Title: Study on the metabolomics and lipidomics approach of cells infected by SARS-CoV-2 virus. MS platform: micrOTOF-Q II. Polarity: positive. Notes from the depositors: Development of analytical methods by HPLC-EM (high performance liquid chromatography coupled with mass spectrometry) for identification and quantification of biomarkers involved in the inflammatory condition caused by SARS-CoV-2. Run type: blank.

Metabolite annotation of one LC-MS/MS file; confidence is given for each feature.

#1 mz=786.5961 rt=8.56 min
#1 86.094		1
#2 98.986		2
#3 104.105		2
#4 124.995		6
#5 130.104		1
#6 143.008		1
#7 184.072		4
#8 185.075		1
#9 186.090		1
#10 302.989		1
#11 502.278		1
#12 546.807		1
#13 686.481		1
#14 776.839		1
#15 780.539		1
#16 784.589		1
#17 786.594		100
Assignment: [M+H]+ of PC 36:2, C44H84NO8P (rule-based lipid annotation).

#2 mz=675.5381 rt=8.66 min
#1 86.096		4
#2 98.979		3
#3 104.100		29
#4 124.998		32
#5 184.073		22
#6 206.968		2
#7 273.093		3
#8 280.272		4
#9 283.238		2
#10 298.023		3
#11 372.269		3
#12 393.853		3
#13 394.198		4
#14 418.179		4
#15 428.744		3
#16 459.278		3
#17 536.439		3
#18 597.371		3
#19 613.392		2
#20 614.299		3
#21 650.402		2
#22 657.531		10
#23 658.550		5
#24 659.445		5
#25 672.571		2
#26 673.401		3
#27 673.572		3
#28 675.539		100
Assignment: Main product ions: 657.531 C37H74N2O5P+, 184.073 C5H15NO4P+. Lipid: SM 32:1;O2 (C37H75N2O6P, [M+H]+). Only the total of carbons and double bonds is known.

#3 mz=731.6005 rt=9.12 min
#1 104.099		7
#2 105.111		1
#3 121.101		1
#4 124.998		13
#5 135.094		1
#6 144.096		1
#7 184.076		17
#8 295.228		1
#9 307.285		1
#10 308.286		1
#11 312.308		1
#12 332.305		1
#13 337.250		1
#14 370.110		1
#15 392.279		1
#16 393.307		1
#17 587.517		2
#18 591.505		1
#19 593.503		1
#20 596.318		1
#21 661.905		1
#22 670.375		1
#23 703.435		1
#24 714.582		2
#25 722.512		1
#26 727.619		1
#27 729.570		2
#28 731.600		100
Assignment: Fragment formulas: 591.505 C34H72O5P+, 393.307 C23H41N2O3+, 184.076 C12H10NO+, 121.101 C9H13+. The ion is C41H84N2O6P+. Likely class: Sphingolipids. Confidence 0.97.

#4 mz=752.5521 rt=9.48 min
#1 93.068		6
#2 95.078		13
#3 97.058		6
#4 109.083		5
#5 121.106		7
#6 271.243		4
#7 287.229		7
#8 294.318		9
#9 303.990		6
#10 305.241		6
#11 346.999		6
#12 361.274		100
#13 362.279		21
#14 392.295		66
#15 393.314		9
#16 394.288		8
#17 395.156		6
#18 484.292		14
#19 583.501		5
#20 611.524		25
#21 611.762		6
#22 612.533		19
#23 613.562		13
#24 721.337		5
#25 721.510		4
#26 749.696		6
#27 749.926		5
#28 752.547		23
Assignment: The ion is C43H79NO7P+. Likely class: Glycerophospholipids. Confidence 0.98.

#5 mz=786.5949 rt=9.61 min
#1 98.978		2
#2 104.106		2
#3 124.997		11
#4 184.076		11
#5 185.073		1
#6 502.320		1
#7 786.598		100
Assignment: The ion is C44H85NO8P+. Likely class: Glycerophospholipids. Confidence 1.00.

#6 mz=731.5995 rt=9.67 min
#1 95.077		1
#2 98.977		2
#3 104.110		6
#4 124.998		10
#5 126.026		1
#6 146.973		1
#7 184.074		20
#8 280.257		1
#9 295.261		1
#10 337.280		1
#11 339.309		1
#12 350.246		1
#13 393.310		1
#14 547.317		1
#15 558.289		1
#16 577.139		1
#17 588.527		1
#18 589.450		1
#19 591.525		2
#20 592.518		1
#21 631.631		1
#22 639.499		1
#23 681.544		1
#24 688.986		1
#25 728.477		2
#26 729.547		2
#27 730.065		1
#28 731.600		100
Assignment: The ion is C41H84N2O6P+. Likely class: Sphingolipids. Confidence 1.00.

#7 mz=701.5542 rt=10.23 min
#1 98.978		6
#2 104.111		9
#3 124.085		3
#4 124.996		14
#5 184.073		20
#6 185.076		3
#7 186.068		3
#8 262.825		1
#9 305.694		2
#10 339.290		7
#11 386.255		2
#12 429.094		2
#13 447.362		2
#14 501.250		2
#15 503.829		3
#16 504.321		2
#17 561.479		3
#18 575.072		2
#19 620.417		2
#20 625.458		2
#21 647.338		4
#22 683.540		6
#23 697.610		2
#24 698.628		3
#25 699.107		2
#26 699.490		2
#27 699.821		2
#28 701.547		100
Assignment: Lipid: SM 34:2;O2 (C39H77N2O6P, [M+H]+).

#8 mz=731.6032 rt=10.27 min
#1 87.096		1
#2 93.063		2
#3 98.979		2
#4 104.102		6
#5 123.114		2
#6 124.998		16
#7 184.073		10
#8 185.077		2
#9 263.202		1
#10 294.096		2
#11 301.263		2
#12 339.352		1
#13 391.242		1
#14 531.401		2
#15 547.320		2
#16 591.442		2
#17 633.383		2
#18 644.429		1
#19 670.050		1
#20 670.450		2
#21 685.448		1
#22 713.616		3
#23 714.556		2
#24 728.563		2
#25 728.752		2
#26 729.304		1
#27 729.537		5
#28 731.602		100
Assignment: Assigned ions: 591.442 C31H64N2O6P+, 184.073 C5H15NO4P+. Fragments are those of a sphingomyelin. Mass fits SM 36:1;O2, C41H83N2O6P, as [M+H]+.

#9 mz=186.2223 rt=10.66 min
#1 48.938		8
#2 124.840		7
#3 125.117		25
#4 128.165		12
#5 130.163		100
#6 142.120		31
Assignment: Unknown.

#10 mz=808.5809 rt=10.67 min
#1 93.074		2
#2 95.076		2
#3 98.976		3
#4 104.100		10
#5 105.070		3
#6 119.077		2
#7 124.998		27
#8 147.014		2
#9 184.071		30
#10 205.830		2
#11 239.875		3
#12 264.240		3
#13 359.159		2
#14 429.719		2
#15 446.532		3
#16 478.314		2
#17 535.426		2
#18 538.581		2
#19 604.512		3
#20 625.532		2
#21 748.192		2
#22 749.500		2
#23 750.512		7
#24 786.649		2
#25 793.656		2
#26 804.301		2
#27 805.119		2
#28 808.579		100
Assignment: Lipid: PC 38:5 (C46H82NO8P, [M+H]+).

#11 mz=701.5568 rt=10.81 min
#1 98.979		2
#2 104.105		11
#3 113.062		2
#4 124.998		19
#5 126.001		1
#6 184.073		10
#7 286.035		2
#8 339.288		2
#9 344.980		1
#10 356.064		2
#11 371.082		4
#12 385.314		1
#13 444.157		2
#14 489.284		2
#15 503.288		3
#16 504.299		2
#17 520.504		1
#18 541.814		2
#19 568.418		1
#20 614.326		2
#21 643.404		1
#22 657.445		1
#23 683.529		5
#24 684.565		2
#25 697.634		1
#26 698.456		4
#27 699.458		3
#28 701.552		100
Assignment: Fragments: 520.504 C34H66NO2+, 184.073 C5H15NO4P+. sphingomyelin; SM 34:2;O2; C39H77N2O6P; [M+H]+.

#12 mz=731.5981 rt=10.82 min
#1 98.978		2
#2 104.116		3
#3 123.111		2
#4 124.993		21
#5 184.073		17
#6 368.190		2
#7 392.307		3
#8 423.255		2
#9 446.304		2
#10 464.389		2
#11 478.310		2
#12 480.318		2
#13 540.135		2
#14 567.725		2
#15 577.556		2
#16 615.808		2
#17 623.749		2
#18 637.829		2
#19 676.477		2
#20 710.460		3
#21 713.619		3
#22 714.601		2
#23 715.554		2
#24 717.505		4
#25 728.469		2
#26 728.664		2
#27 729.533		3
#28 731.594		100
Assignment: Lipid: SM 36:1;O2 (C41H83N2O6P, [M+H]+). Sum composition; the individual chains are not resolved.

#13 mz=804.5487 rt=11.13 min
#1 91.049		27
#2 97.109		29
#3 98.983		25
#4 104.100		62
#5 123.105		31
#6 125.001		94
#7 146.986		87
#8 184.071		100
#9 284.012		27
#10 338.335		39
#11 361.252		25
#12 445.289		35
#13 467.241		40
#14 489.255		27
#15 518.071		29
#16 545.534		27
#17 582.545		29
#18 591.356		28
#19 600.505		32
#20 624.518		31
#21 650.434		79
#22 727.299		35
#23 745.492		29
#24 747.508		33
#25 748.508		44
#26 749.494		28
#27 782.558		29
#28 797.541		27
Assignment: Assigned ions: 600.505 C35H71NO4P+, 445.289 C20H46O8P+, 361.252 C26H33O+, 184.071 C5H15NO4P+. phosphatidylcholine; PC 38:7; C46H78NO8P; [M+H]+.
